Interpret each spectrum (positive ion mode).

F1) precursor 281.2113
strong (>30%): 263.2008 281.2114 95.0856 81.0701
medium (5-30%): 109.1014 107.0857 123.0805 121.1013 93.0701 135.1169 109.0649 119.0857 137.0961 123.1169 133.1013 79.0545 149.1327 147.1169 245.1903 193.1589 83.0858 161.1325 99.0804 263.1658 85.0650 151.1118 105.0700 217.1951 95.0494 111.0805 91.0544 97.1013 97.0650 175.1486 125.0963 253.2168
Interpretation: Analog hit: FA 18:2;O3 | [M+H-2H2O]+ | delta -12.0000 | -C. (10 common, 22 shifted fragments) That gives C17H29O3+. The scaffold is a hypothesis. Retention time: 574 s.

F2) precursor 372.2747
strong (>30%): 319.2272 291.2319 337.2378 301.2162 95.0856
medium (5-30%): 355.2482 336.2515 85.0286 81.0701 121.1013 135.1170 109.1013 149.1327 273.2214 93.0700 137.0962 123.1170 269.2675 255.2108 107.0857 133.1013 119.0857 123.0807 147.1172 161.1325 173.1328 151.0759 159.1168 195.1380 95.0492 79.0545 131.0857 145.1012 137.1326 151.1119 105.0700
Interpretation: C20H38NO5+; most likely C20H34O5 as [M+NH4]+. No structure assigned. (p = 0.97). Retention time: 575 s.

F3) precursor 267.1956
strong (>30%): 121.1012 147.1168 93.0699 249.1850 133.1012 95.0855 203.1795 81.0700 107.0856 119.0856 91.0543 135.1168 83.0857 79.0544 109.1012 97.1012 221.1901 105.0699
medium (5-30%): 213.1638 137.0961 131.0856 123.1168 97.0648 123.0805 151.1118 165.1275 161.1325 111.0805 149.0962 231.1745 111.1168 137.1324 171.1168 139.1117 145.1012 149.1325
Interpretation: The ion is C16H27O3+. (p = 1.00). Retention time: 577 s.

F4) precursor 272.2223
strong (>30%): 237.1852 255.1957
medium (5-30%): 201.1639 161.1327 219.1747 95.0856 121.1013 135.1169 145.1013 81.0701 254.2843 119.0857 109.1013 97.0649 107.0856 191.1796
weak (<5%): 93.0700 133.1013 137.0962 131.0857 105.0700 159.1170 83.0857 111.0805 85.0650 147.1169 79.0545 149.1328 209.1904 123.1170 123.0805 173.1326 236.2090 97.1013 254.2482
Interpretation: C15H30NO3+; most likely C15H26O3 as [M+NH4]+. No structure assigned. (p = 0.98). Retention time: 577 s.

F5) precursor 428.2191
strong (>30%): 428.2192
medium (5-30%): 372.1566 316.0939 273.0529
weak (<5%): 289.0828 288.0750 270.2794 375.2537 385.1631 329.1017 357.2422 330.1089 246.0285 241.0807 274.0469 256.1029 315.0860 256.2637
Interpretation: No annotation. Retention time: 575 s.

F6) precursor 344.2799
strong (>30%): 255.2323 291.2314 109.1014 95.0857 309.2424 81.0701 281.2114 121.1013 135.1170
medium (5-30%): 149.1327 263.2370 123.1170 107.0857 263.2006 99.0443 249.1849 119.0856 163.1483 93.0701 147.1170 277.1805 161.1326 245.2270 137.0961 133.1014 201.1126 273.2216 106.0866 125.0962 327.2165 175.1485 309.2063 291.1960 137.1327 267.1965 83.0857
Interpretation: The ion is C19H38NO4+. (p = 1.00). Retention time: 580 s.

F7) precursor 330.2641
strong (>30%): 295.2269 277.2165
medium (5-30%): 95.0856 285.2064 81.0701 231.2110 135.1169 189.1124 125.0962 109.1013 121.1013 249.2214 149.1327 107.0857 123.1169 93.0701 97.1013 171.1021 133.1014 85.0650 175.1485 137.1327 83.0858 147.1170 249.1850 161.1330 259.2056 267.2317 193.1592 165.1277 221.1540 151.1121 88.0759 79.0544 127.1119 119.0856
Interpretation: The ion is C18H36NO4+. (p = 1.00). Retention time: 578 s.

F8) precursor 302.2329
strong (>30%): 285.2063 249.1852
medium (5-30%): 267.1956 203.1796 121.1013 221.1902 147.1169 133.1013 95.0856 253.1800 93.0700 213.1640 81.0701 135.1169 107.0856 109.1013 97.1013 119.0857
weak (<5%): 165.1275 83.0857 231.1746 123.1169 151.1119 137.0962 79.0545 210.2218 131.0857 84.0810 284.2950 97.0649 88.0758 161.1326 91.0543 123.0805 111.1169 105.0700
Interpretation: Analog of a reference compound (NC(CCCCCC(=O)O)CCCCC(=O)O); mass difference +56.0626, +C4H8. (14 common, 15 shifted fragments) Ion C16H32NO4+, neutral C16H31NO4. Treat the relationship as a lead only. Retention time: 578 s.

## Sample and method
Source given for the study: Ocean Environmental Samples
Acquired on: Q Exactive
Sample: method: Q Exactive LC-MS
Study: 220420 PlumesBlooms EnvMetabOrbi
Keywords: Ocean
